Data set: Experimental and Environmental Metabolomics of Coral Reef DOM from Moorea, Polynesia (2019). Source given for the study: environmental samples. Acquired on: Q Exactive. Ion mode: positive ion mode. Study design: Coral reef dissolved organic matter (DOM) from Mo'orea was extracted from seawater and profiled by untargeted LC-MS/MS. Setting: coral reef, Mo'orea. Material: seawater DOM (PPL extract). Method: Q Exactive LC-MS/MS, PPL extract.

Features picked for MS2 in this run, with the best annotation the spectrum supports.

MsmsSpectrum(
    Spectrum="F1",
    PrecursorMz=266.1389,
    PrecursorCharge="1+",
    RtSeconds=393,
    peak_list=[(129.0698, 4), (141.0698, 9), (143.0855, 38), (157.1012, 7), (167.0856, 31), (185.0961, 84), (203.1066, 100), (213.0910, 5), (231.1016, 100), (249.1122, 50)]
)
Ion C14H20NO4+, likely [M+NH4]+ of C14H16O4; structure open.
Fragment ions: 129.0698 C10H9+; 141.0698 C11H9+; 143.0855 C11H11+; 157.1012 C12H13+; 167.0856 C13H11+ (loss of CH9NO4); 185.0961 C13H13O+ (loss of CH7NO3); 203.1066 C13H15O2+ (loss of CH5NO2); 213.0910 C14H13O2+ (loss of 2 H2O + NH3); 231.1016 C14H15O3+ (loss of H2O + NH3); 249.1122 C14H17O4+ (loss of NH3)

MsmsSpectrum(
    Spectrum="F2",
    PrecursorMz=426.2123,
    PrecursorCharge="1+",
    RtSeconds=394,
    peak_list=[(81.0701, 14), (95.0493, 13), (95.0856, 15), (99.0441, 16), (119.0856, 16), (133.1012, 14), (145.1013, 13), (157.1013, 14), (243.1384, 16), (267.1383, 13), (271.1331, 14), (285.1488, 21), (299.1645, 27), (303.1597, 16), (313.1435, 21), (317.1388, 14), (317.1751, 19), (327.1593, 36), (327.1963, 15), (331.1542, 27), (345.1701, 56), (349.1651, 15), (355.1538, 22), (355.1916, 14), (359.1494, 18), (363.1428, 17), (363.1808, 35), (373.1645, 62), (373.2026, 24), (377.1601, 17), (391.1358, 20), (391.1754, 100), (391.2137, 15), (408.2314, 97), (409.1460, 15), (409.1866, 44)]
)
Ion C21H32NO8+, likely [M+NH4]+ of C21H28O8; structure open.
Fragment ions: 81.0701 C6H9+; 95.0493 C6H7O+; 95.0856 C7H11+; 99.0441 C5H7O2+; 119.0856 C9H11+; 133.1012 C10H13+; 145.1013 C11H13+; 157.1013 C12H13+; 243.1384 C16H19O2+; 267.1383 C18H19O2+; 285.1488 C18H21O3+; 299.1645 C19H23O3+; 303.1597 C18H23O4+; 313.1435 C19H21O4+; 317.1388 C18H21O5+; 317.1751 C19H25O4+; 327.1593 C20H23O4+ (loss of CH9NO4); 331.1542 C19H23O5+ (loss of C2H9NO3); 345.1701 C20H25O5+ (loss of CH7NO3); 349.1651 C19H25O6+ (loss of C2H7NO2); 355.1538 C21H23O5+ (loss of H9NO3); 359.1494 C20H23O6+ (loss of CH9NO2); 363.1808 C20H27O6+ (loss of CH5NO2); 373.1645 C21H25O6+ (loss of 2 H2O + NH3); 377.1601 C20H25O7+ (loss of CH7NO); 391.1754 C21H27O7+ (loss of H2O + NH3); 409.1866 C21H29O8+ (loss of NH3)

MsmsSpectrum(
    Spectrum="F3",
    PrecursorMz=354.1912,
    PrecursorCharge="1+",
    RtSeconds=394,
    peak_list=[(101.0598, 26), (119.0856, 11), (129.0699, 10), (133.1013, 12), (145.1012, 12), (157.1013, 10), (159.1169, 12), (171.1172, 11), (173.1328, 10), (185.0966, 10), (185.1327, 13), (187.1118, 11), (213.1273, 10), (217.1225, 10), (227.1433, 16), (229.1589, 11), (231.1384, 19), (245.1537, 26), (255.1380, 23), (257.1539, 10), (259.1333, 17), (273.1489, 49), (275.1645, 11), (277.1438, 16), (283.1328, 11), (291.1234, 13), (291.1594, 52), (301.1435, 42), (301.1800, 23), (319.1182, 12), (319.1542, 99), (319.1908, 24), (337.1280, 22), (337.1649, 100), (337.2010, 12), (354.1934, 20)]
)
Ion C18H28NO6+, likely [M+NH4]+ of C18H24O6; structure open.
Fragment ions: 101.0598 C5H9O2+; 119.0856 C9H11+; 129.0699 C10H9+; 133.1013 C10H13+; 145.1012 C11H13+; 157.1013 C12H13+; 159.1169 C12H15+; 171.1172 C13H15+; 173.1328 C13H17+; 185.0966 C13H13O+; 185.1327 C14H17+; 187.1118 C13H15O+; 213.1273 C15H17O+; 217.1225 C14H17O2+; 227.1433 C16H19O+; 229.1589 C16H21O+; 231.1384 C15H19O2+; 245.1537 C16H21O2+; 255.1380 C17H19O2+ (loss of CH9NO4); 257.1539 C17H21O2+ (loss of CH7NO4); 259.1333 C16H19O3+ (loss of C2H9NO3); 273.1489 C17H21O3+ (loss of CH7NO3); 275.1645 C17H23O3+ (loss of CH5NO3); 277.1438 C16H21O4+ (loss of C2H7NO2); 283.1328 C18H19O3+ (loss of H9NO3); 291.1234 C16H19O5+ (loss of C2H9NO); 291.1594 C17H23O4+ (loss of CH5NO2); 301.1435 C18H21O4+ (loss of 2 H2O + NH3); 319.1542 C18H23O5+ (loss of H2O + NH3); 337.1649 C18H25O6+ (loss of NH3); 354.1934 C18H28NO6+ (precursor)

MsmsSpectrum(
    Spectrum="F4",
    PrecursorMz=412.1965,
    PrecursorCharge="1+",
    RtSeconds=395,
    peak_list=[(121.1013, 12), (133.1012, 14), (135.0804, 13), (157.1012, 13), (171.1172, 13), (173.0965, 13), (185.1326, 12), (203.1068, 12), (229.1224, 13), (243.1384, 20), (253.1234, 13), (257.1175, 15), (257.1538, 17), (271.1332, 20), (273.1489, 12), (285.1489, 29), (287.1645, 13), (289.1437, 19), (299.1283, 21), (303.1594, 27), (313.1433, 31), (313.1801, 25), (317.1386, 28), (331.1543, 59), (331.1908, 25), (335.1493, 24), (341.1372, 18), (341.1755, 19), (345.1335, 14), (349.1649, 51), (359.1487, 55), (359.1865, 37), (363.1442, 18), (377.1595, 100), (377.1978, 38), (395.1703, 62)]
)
Ion C20H30NO8+, likely [M+NH4]+ of C20H26O8; structure open.
Fragment ions: 121.1013 C9H13+; 133.1012 C10H13+; 135.0804 C9H11O+; 157.1012 C12H13+; 171.1172 C13H15+; 173.0965 C12H13O+; 185.1326 C14H17+; 203.1068 C13H15O2+; 229.1224 C15H17O2+; 243.1384 C16H19O2+; 253.1234 C17H17O2+; 257.1538 C17H21O2+; 271.1332 C17H19O3+; 273.1489 C17H21O3+; 285.1489 C18H21O3+; 287.1645 C18H23O3+; 289.1437 C17H21O4+; 299.1283 C18H19O4+; 303.1594 C18H23O4+; 313.1433 C19H21O4+ (loss of CH9NO4); 317.1386 C18H21O5+ (loss of C2H9NO3); 331.1543 C19H23O5+ (loss of CH7NO3); 335.1493 C18H23O6+ (loss of C2H7NO2); 345.1335 C19H21O6+ (loss of CH9NO2); 349.1649 C19H25O6+ (loss of CH5NO2); 359.1487 C20H23O6+ (loss of 2 H2O + NH3); 363.1442 C19H23O7+ (loss of CH7NO); 377.1595 C20H25O7+ (loss of H2O + NH3); 395.1703 C20H27O8+ (loss of NH3)

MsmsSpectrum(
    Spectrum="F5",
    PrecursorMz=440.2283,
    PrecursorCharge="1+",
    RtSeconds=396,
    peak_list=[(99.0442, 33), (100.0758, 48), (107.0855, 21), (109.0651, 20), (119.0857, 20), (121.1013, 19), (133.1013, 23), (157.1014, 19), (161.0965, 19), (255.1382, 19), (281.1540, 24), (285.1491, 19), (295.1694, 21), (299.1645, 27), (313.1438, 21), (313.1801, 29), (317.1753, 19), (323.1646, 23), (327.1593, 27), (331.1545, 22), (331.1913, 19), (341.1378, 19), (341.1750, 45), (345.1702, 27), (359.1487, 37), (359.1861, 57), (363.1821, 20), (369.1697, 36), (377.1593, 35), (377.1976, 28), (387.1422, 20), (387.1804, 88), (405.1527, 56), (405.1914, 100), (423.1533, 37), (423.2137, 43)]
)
Ion formula C22H34NO8+; adduct and structure open.
Fragment ions: 99.0442 C5H7O2+; 107.0855 C8H11+; 109.0651 C7H9O+; 119.0857 C9H11+; 121.1013 C9H13+; 133.1013 C10H13+; 157.1014 C12H13+; 161.0965 C11H13O+; 281.1540 C19H21O2+; 295.1694 C20H23O2+; 299.1645 C19H23O3+; 313.1438 C19H21O4+; 313.1801 C20H25O3+; 317.1753 C19H25O4+; 323.1646 C21H23O3+; 327.1593 C20H23O4+; 331.1545 C19H23O5+; 331.1913 C20H27O4+; 341.1378 C20H21O5+ (loss of C2H13NO3); 341.1750 C21H25O4+ (loss of CH9NO4); 345.1702 C20H25O5+ (loss of C2H9NO3); 359.1487 C20H23O6+ (loss of C2H11NO2); 359.1861 C21H27O5+ (loss of CH7NO3); 369.1697 C22H25O5+ (loss of H9NO3); 377.1593 C20H25O7+ (loss of C2H9NO); 387.1804 C22H27O6+ (loss of 2 H2O + NH3); 405.1914 C22H29O7+ (loss of H2O + NH3)

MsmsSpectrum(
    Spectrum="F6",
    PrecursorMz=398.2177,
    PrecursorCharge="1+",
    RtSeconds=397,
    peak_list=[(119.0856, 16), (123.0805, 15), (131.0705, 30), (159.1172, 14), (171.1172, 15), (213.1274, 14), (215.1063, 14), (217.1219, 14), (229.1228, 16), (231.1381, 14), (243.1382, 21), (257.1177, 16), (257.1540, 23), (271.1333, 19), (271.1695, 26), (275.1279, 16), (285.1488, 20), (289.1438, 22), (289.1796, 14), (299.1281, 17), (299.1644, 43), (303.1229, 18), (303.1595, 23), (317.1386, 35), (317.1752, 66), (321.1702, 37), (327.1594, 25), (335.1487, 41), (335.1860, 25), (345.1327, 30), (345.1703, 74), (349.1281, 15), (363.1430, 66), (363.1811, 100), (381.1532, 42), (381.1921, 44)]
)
Ion C20H32NO7+, likely [M+NH4]+ of C20H28O7; structure open.
Fragment ions: 119.0856 C9H11+; 123.0805 C8H11O+; 131.0705 C6H11O3+; 159.1172 C12H15+; 171.1172 C13H15+; 213.1274 C15H17O+; 215.1063 C14H15O2+; 217.1219 C14H17O2+; 231.1381 C15H19O2+; 257.1540 C17H21O2+; 271.1333 C17H19O3+; 271.1695 C18H23O2+; 285.1488 C18H21O3+; 289.1438 C17H21O4+; 289.1796 C18H25O3+; 299.1281 C18H19O4+ (loss of C2H13NO3); 299.1644 C19H23O3+ (loss of CH9NO4); 303.1229 C17H19O5+ (loss of C3H13NO2); 303.1595 C18H23O4+ (loss of C2H9NO3); 317.1386 C18H21O5+ (loss of C2H11NO2); 317.1752 C19H25O4+ (loss of CH7NO3); 321.1702 C18H25O5+ (loss of C2H7NO2); 327.1594 C20H23O4+ (loss of H9NO3); 335.1487 C18H23O6+ (loss of C2H9NO); 335.1860 C19H27O5+ (loss of CH5NO2); 345.1703 C20H25O5+ (loss of 2 H2O + NH3); 363.1811 C20H27O6+ (loss of H2O + NH3); 381.1921 C20H29O7+ (loss of NH3)

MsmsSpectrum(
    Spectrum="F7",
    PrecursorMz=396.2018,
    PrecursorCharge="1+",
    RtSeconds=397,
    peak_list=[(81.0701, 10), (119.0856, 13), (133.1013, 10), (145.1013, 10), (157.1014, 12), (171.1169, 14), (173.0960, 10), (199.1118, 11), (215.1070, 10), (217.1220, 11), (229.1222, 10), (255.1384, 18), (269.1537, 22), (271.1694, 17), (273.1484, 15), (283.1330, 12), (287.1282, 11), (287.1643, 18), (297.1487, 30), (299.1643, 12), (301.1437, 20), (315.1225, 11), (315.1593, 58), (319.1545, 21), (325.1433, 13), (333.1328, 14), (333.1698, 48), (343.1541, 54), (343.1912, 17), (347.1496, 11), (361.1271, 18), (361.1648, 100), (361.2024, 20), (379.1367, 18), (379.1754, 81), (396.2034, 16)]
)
Ion C20H30NO7+, likely [M+NH4]+ of C20H26O7; structure open.
Fragment ions: 81.0701 C6H9+; 119.0856 C9H11+; 133.1013 C10H13+; 145.1013 C11H13+; 157.1014 C12H13+; 171.1169 C13H15+; 173.0960 C12H13O+; 199.1118 C14H15O+; 215.1070 C14H15O2+; 217.1220 C14H17O2+; 229.1222 C15H17O2+; 255.1384 C17H19O2+; 269.1537 C18H21O2+; 271.1694 C18H23O2+; 273.1484 C17H21O3+; 283.1330 C18H19O3+; 287.1282 C17H19O4+; 287.1643 C18H23O3+; 297.1487 C19H21O3+ (loss of CH9NO4); 299.1643 C19H23O3+ (loss of CH7NO4); 301.1437 C18H21O4+ (loss of C2H9NO3); 315.1225 C18H19O5+ (loss of C2H11NO2); 315.1593 C19H23O4+ (loss of CH7NO3); 319.1545 C18H23O5+ (loss of C2H7NO2); 325.1433 C20H21O4+ (loss of H9NO3); 333.1328 C18H21O6+ (loss of C2H9NO); 333.1698 C19H25O5+ (loss of CH5NO2); 343.1541 C20H23O5+ (loss of 2 H2O + NH3); 347.1496 C19H23O6+ (loss of CH7NO); 361.1648 C20H25O6+ (loss of H2O + NH3); 379.1754 C20H27O7+ (loss of NH3); 396.2034 C20H30NO7+ (precursor)

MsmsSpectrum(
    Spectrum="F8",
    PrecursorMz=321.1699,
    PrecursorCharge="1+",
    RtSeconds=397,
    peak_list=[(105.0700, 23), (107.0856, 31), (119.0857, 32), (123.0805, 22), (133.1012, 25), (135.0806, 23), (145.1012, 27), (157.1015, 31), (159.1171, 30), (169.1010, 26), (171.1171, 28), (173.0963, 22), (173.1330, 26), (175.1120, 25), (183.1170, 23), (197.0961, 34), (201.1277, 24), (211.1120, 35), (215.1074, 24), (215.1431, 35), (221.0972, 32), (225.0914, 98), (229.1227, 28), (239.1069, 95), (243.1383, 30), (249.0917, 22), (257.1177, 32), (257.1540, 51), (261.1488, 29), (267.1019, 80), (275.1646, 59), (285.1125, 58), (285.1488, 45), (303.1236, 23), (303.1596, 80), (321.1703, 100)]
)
Ion formula C18H25O5+; adduct and structure open.
Fragment ions: 105.0700 C8H9+; 107.0856 C8H11+; 119.0857 C9H11+; 123.0805 C8H11O+; 133.1012 C10H13+; 135.0806 C9H11O+; 145.1012 C11H13+; 157.1015 C12H13+; 159.1171 C12H15+; 169.1010 C13H13+; 171.1171 C13H15+; 173.0963 C12H13O+; 173.1330 C13H17+; 175.1120 C12H15O+; 183.1170 C14H15+; 201.1277 C14H17O+; 211.1120 C15H15O+; 215.1074 C14H15O2+; 215.1431 C15H19O+; 221.0972 C16H13O+; 225.0914 C15H13O2+ (loss of C3H12O3); 229.1227 C15H17O2+ (loss of C3H8O3); 239.1069 C16H15O2+ (loss of C2H10O3); 243.1383 C16H19O2+ (loss of C2H6O3); 257.1177 C16H17O3+ (loss of C2H8O2); 257.1540 C17H21O2+ (loss of CH2O2 + H2O); 261.1488 C16H21O3+ (loss of C2H4O2); 275.1646 C17H23O3+ (loss of CH2O2); 285.1488 C18H21O3+ (loss of 2 H2O); 303.1596 C18H23O4+ (loss of H2O); 321.1703 C18H25O5+ (precursor)

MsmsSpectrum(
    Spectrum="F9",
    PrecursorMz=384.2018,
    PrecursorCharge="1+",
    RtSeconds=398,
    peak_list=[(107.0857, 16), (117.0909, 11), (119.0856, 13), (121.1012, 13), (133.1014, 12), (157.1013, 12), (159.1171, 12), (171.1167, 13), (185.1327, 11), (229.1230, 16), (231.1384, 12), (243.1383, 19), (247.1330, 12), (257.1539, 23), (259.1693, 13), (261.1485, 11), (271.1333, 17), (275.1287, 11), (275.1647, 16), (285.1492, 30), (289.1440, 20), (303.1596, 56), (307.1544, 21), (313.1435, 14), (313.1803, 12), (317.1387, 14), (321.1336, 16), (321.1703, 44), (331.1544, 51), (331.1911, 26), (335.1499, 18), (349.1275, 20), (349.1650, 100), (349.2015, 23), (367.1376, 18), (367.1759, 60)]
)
Ion C19H30NO7+, likely [M+NH4]+ of C19H26O7; structure open.
Fragment ions: 107.0857 C8H11+; 117.0909 C6H13O2+; 119.0856 C9H11+; 121.1012 C9H13+; 133.1014 C10H13+; 157.1013 C12H13+; 159.1171 C12H15+; 171.1167 C13H15+; 185.1327 C14H17+; 231.1384 C15H19O2+; 243.1383 C16H19O2+; 247.1330 C15H19O3+; 257.1539 C17H21O2+; 259.1693 C17H23O2+; 261.1485 C16H21O3+; 271.1333 C17H19O3+; 275.1287 C16H19O4+; 275.1647 C17H23O3+; 285.1492 C18H21O3+ (loss of CH9NO4); 289.1440 C17H21O4+ (loss of C2H9NO3); 303.1596 C18H23O4+ (loss of CH7NO3); 307.1544 C17H23O5+ (loss of C2H7NO2); 313.1435 C19H21O4+ (loss of H9NO3); 317.1387 C18H21O5+ (loss of CH9NO2); 321.1336 C17H21O6+ (loss of C2H9NO); 321.1703 C18H25O5+ (loss of CH5NO2); 331.1544 C19H23O5+ (loss of 2 H2O + NH3); 335.1499 C18H23O6+ (loss of CH7NO); 349.1650 C19H25O6+ (loss of H2O + NH3); 367.1759 C19H27O7+ (loss of NH3)

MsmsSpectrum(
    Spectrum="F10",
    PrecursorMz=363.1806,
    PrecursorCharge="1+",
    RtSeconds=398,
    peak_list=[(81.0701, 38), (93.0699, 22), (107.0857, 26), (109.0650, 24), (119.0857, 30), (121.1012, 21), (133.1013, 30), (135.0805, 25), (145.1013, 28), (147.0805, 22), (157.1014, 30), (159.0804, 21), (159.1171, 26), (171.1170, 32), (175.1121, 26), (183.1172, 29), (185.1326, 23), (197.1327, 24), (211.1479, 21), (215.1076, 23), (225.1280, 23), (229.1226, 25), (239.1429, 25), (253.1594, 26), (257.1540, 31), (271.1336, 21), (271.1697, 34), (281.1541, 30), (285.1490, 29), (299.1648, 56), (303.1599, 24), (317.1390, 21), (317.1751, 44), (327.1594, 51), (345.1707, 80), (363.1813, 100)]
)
Ion formula C20H27O6+; adduct and structure open.
Fragment ions: 81.0701 C6H9+; 93.0699 C7H9+; 107.0857 C8H11+; 109.0650 C7H9O+; 119.0857 C9H11+; 121.1012 C9H13+; 133.1013 C10H13+; 135.0805 C9H11O+; 145.1013 C11H13+; 147.0805 C10H11O+; 157.1014 C12H13+; 159.0804 C11H11O+; 159.1171 C12H15+; 171.1170 C13H15+; 175.1121 C12H15O+; 183.1172 C14H15+; 185.1326 C14H17+; 197.1327 C15H17+; 211.1479 C16H19+; 215.1076 C14H15O2+; 225.1280 C16H17O+; 229.1226 C15H17O2+; 239.1429 C17H19O+; 253.1594 C18H21O+; 257.1540 C17H21O2+; 271.1336 C17H19O3+ (loss of C3H8O3); 271.1697 C18H23O2+ (loss of C2H4O4); 281.1541 C19H21O2+ (loss of CH6O4); 285.1490 C18H21O3+ (loss of C2H6O3); 299.1648 C19H23O3+ (loss of CH2O2 + H2O); 303.1599 C18H23O4+ (loss of C2H4O2); 317.1390 C18H21O5+ (loss of C2H6O); 317.1751 C19H25O4+ (loss of CH2O2); 327.1594 C20H23O4+ (loss of 2 H2O); 345.1707 C20H25O5+ (loss of H2O); 363.1813 C20H27O6+ (precursor)

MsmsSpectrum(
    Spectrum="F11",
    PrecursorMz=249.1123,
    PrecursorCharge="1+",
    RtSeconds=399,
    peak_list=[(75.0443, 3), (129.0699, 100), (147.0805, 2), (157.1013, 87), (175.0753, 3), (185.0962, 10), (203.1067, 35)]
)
Ion formula C14H17O4+; adduct and structure open.
Fragment ions: 129.0699 C10H9+; 157.1013 C12H13+ (loss of C2H4O4); 185.0962 C13H13O+ (loss of CH2O2 + H2O); 203.1067 C13H15O2+ (loss of CH2O2)

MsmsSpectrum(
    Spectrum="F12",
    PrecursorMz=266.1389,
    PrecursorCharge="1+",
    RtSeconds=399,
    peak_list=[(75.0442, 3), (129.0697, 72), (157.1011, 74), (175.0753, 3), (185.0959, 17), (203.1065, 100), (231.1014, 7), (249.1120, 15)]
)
Ion formula C14H20NO4+; adduct and structure open.
Fragment ions: 129.0697 C10H9+; 157.1011 C12H13+; 185.0959 C13H13O+ (loss of CH7NO3); 203.1065 C13H15O2+ (loss of CH5NO2); 231.1014 C14H15O3+ (loss of H2O + NH3); 249.1120 C14H17O4+ (loss of NH3)

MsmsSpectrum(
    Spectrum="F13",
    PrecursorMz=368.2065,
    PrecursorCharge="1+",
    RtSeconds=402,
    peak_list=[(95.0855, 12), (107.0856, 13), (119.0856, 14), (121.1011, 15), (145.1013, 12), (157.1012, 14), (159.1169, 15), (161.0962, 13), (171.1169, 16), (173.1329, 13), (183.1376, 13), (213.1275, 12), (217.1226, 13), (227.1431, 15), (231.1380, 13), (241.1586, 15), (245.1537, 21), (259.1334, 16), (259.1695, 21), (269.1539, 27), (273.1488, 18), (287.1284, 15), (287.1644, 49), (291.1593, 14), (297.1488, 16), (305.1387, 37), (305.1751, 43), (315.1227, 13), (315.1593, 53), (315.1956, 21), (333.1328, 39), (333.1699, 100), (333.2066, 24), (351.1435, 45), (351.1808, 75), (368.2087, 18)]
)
Ion C19H30NO6+, likely [M+NH4]+ of C19H26O6; structure open.
Fragment ions: 95.0855 C7H11+; 107.0856 C8H11+; 119.0856 C9H11+; 121.1011 C9H13+; 145.1013 C11H13+; 157.1012 C12H13+; 159.1169 C12H15+; 161.0962 C11H13O+; 171.1169 C13H15+; 173.1329 C13H17+; 183.1376 C11H19O2+; 217.1226 C14H17O2+; 227.1431 C16H19O+; 231.1380 C15H19O2+; 241.1586 C17H21O+; 245.1537 C16H21O2+; 259.1334 C16H19O3+; 259.1695 C17H23O2+; 269.1539 C18H21O2+ (loss of CH9NO4); 273.1488 C17H21O3+ (loss of C2H9NO3); 287.1284 C17H19O4+ (loss of C2H11NO2); 287.1644 C18H23O3+ (loss of CH7NO3); 291.1593 C17H23O4+ (loss of C2H7NO2); 297.1488 C19H21O3+ (loss of H9NO3); 305.1387 C17H21O5+ (loss of C2H9NO); 305.1751 C18H25O4+ (loss of CH5NO2); 315.1593 C19H23O4+ (loss of 2 H2O + NH3); 333.1699 C19H25O5+ (loss of H2O + NH3); 351.1808 C19H27O6+ (loss of NH3); 368.2087 C19H30NO6+ (precursor)

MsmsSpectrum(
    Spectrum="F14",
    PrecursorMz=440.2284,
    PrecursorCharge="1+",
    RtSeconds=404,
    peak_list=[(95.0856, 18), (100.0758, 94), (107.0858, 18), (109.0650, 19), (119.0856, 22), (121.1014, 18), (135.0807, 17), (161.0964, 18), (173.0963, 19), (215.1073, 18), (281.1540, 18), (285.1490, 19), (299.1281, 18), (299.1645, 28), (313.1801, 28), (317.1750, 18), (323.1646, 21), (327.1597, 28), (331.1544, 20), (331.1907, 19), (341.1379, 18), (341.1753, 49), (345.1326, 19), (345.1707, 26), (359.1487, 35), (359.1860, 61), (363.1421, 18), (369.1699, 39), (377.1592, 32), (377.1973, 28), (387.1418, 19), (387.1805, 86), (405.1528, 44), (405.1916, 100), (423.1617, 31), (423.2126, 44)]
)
Ion formula C22H34NO8+; adduct and structure open.
Fragment ions: 95.0856 C7H11+; 107.0858 C8H11+; 109.0650 C7H9O+; 119.0856 C9H11+; 121.1014 C9H13+; 135.0807 C9H11O+; 161.0964 C11H13O+; 173.0963 C12H13O+; 215.1073 C14H15O2+; 281.1540 C19H21O2+; 299.1645 C19H23O3+; 313.1801 C20H25O3+; 317.1750 C19H25O4+; 323.1646 C21H23O3+; 327.1597 C20H23O4+; 331.1544 C19H23O5+; 331.1907 C20H27O4+; 341.1379 C20H21O5+ (loss of C2H13NO3); 341.1753 C21H25O4+ (loss of CH9NO4); 345.1326 C19H21O6+ (loss of C3H13NO2); 345.1707 C20H25O5+ (loss of C2H9NO3); 359.1487 C20H23O6+ (loss of C2H11NO2); 359.1860 C21H27O5+ (loss of CH7NO3); 369.1699 C22H25O5+ (loss of H9NO3); 377.1592 C20H25O7+ (loss of C2H9NO); 377.1973 C21H29O6+ (loss of CH5NO2); 387.1805 C22H27O6+ (loss of 2 H2O + NH3); 405.1916 C22H29O7+ (loss of H2O + NH3)

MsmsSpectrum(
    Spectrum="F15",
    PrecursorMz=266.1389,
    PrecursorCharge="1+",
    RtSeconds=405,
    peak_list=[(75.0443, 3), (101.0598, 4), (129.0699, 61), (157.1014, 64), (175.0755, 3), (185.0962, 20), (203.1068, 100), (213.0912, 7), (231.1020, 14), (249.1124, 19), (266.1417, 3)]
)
Ion formula C14H20NO4+; adduct and structure open.
Fragment ions: 101.0598 C5H9O2+; 129.0699 C10H9+; 157.1014 C12H13+; 185.0962 C13H13O+ (loss of CH7NO3); 203.1068 C13H15O2+ (loss of CH5NO2); 213.0912 C14H13O2+ (loss of 2 H2O + NH3); 231.1020 C14H15O3+ (loss of H2O + NH3); 249.1124 C14H17O4+ (loss of NH3); 266.1417 C14H20NO4+ (precursor)

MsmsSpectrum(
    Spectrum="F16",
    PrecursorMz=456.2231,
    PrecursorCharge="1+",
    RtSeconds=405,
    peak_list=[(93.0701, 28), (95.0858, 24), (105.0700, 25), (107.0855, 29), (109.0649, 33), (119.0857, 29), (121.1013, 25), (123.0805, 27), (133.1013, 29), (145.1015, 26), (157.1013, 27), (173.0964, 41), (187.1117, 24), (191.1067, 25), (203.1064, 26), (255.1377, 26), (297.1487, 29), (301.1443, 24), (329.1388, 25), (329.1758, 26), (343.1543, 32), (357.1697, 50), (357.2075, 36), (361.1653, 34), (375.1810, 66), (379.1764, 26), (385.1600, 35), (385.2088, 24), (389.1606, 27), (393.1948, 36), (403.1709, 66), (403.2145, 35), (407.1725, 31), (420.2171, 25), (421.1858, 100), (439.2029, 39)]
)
Ion formula C22H34NO9+; adduct and structure open.
Fragment ions: 93.0701 C7H9+; 95.0858 C7H11+; 105.0700 C8H9+; 107.0855 C8H11+; 109.0649 C7H9O+; 119.0857 C9H11+; 121.1013 C9H13+; 123.0805 C8H11O+; 133.1013 C10H13+; 145.1015 C11H13+; 157.1013 C12H13+; 173.0964 C12H13O+; 187.1117 C13H15O+; 191.1067 C12H15O2+; 203.1064 C13H15O2+; 297.1487 C19H21O3+; 329.1388 C19H21O5+; 329.1758 C20H25O4+; 343.1543 C20H23O5+; 357.1697 C21H25O5+ (loss of CH9NO4); 361.1653 C20H25O6+ (loss of C2H9NO3); 375.1810 C21H27O6+ (loss of CH7NO3); 379.1764 C20H27O7+ (loss of C2H7NO2); 385.2088 C19H31NO7+•; 389.1606 C21H25O7+ (loss of CH9NO2); 421.1858 C22H29O8+ (loss of H2O + NH3)

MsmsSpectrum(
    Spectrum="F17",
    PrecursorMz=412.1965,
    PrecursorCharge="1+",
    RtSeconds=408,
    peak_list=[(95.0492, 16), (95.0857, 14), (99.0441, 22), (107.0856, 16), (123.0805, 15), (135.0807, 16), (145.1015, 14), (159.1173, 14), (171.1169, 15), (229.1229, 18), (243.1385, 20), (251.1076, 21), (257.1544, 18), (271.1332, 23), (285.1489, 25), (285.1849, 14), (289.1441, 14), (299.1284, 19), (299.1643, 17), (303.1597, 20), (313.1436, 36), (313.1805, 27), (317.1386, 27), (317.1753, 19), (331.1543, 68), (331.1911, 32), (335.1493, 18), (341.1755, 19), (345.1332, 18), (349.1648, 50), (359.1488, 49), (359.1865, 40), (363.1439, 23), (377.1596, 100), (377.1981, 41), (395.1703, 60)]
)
Ion C20H30NO8+, likely [M+NH4]+ of C20H26O8; structure open.
Fragment ions: 95.0492 C6H7O+; 95.0857 C7H11+; 99.0441 C5H7O2+; 107.0856 C8H11+; 123.0805 C8H11O+; 135.0807 C9H11O+; 145.1015 C11H13+; 159.1173 C12H15+; 171.1169 C13H15+; 229.1229 C15H17O2+; 243.1385 C16H19O2+; 251.1076 C17H15O2+; 257.1544 C17H21O2+; 271.1332 C17H19O3+; 285.1489 C18H21O3+; 285.1849 C19H25O2+; 289.1441 C17H21O4+; 299.1284 C18H19O4+; 299.1643 C19H23O3+; 303.1597 C18H23O4+; 313.1436 C19H21O4+ (loss of CH9NO4); 317.1386 C18H21O5+ (loss of C2H9NO3); 317.1753 C19H25O4+ (loss of CH5NO4); 331.1543 C19H23O5+ (loss of CH7NO3); 335.1493 C18H23O6+ (loss of C2H7NO2); 345.1332 C19H21O6+ (loss of CH9NO2); 349.1648 C19H25O6+ (loss of CH5NO2); 359.1488 C20H23O6+ (loss of 2 H2O + NH3); 363.1439 C19H23O7+ (loss of CH7NO); 377.1596 C20H25O7+ (loss of H2O + NH3); 395.1703 C20H27O8+ (loss of NH3)

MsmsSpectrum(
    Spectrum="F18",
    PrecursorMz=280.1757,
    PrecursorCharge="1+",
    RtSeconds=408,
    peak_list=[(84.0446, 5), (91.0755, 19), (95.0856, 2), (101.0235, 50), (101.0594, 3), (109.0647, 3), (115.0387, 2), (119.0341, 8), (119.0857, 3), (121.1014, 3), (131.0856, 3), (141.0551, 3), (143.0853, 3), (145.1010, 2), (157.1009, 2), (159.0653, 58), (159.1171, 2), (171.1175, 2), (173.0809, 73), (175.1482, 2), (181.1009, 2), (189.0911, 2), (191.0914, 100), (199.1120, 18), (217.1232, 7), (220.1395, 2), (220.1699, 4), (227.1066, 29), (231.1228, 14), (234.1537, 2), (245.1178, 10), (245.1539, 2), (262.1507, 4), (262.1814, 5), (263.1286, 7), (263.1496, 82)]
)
Ion C12H26NO6+, likely [M+NH4]+ of C12H22O6; structure open.
Fragment ions: 91.0755 C4H11O2+; 101.0235 C4H5O3+; 119.0341 C4H7O4+; 191.0914 C8H15O5+ (loss of C4H11NO); 231.1228 C11H19O5+ (loss of CH7NO); 263.1496 C12H23O6+ (loss of NH3)
